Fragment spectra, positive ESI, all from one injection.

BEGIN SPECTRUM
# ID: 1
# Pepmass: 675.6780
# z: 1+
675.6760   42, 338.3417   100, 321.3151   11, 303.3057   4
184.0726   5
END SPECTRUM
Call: The ion is C44H87N2O2+. Estimated probability 0.98. Retention 275 s.

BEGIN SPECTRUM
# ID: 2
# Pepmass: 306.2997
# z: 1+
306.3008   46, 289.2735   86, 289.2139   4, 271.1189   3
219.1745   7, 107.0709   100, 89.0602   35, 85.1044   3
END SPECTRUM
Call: C17H40NO3+; most likely C17H36O3 as [M+NH4]+. No structure assigned. Estimated probability 0.95. Retention 141 s.
Candidates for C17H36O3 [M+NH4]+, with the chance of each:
2-(2-tridecoxyethoxy)ethanol, CCCCCCCCCCCCCOCCOCCO, p=44%
2-[2-(11-methyldodecoxy)ethoxy]ethanol, CC(C)CCCCCCCCCCOCCOCCO, p=3%
none of these, p=53%

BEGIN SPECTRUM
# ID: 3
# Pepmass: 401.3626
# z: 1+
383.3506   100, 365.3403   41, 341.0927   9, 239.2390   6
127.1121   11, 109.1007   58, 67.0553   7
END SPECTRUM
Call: Fragments: 383.3506 C24H47O3+, 109.1007 C8H13+. C24H49O4+; most likely C24H48O4 as [M+H]+. No structure assigned. Likely class: Fatty Acyls. Estimated probability 1.00. Retention 220 s.

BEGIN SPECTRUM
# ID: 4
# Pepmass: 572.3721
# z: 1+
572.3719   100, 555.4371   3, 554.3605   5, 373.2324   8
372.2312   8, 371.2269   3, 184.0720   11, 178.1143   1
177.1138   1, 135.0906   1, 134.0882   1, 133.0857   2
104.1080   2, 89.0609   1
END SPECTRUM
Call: LPC 22:4, C30H54NO7P, [M+H]+; lysophosphatidylcholine by its class-specific fragments. Retention 115 s.

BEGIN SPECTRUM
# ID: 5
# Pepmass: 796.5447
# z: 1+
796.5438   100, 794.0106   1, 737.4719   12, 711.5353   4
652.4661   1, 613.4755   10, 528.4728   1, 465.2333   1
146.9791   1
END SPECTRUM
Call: [M+Na]+ of PC 34:2;O, C42H80NO9P. Estimated probability 0.96. Retention 337 s.

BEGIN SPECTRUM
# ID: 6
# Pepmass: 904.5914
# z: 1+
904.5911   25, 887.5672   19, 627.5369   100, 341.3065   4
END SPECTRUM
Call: The ion is C47H87NO13P+. Estimated probability 0.99. Retention 356 s.

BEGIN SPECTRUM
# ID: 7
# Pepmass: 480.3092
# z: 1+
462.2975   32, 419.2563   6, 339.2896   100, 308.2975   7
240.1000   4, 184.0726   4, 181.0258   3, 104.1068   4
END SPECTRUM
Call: Fragments: 462.2975 C23H45NO6P+, 419.2563 C21H40O6P+, 339.2896 C21H39O3+. [M+H]+ of LPE 18:1, C23H46NO7P (rule-based lipid annotation). Retention 111 s.

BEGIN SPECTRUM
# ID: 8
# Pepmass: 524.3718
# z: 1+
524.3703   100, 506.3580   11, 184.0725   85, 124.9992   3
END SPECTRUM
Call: Fragment formulas: 506.3580 C26H53NO6P+, 184.0725 C5H15NO4P+. The ion is C26H55NO7P+. Likely class: Glycerophospholipids. Estimated probability 1.00. Retention 137 s.

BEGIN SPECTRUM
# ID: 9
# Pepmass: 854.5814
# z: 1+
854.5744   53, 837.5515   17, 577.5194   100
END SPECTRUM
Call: C43H85NO13P+; most likely C43H81O13P as [M+NH4]+. No structure assigned. Estimated probability 1.00. Retention 340 s.

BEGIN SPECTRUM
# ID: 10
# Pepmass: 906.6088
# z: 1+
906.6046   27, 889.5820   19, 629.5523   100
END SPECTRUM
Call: The ion is C47H89NO13P+. Estimated probability 1.00. Retention 369 s.

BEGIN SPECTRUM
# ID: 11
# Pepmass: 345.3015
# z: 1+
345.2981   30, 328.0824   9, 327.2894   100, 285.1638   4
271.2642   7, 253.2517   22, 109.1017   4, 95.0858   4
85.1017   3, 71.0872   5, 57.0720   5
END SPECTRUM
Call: The ion is C20H41O4+. Likely class: Glycerolipids. Estimated probability 1.00. Retention 189 s.

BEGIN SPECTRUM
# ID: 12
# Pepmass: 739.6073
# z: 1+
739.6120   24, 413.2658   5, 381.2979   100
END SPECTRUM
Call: The ion is C42H84NaO8+. Estimated probability 0.94. Retention 223 s.

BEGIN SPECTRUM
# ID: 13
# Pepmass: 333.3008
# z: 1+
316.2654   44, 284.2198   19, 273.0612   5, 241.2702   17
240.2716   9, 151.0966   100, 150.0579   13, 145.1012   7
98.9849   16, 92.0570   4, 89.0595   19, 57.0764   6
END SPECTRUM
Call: The ion is C19H41O4+. Another ion of the same compound would help confirm this. Estimated probability 0.96. Retention 136 s.

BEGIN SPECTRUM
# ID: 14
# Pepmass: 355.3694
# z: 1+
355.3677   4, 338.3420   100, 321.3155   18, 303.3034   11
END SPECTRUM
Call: Tentative composition C22H47N2O+. Estimated probability 0.81. Retention 273 s.

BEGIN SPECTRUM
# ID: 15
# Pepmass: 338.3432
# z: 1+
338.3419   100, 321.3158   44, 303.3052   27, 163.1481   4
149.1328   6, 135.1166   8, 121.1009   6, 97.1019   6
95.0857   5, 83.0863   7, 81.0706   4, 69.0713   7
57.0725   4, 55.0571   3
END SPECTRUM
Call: Lipid FA 22:1 amide (C22H43NO, [M+H]+), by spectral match. May be an in-source fragment of scan 14. Retention 273 s.

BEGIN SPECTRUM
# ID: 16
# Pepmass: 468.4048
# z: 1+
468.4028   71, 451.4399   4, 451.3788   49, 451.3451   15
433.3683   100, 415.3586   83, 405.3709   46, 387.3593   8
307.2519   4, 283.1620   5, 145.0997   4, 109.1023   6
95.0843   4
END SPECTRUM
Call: Level 4: C28H54NO4+. Retention 185 s.

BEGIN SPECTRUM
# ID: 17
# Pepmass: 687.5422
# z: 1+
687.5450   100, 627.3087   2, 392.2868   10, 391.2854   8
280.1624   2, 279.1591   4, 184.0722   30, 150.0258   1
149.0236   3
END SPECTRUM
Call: sphingomyelin; SM 33:2;O2; C38H75N2O6P; [M+H]+. Retention 305 s.

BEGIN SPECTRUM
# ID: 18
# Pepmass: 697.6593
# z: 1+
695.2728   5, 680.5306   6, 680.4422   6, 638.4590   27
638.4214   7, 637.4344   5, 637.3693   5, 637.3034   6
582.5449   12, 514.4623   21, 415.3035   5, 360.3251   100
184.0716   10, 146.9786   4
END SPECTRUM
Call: The ion is C44H86N2NaO2+. Another ion of the same compound would help confirm this. Estimated probability 0.96. Retention 278 s.

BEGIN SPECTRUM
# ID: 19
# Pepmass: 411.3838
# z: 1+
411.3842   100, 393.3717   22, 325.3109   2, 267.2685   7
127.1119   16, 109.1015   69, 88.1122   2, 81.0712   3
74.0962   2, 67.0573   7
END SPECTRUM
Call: The ion is C26H51O3+. Estimated probability 1.00. Retention 277 s.

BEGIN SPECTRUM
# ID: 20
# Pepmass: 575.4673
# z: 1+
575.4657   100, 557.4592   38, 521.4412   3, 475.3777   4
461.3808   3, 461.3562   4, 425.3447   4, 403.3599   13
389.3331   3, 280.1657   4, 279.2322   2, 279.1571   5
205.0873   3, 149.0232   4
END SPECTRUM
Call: The ion is C36H63O5+. Another ion of the same compound would help confirm this. Estimated probability 0.96. Retention 161 s.

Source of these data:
Species: Homo sapiens
Run details: time: baseline; material: serum; treatment: subcutaneous leptin; method: positive mode QTOF; clinical group: fatty liver disease (NAFLD)
Project: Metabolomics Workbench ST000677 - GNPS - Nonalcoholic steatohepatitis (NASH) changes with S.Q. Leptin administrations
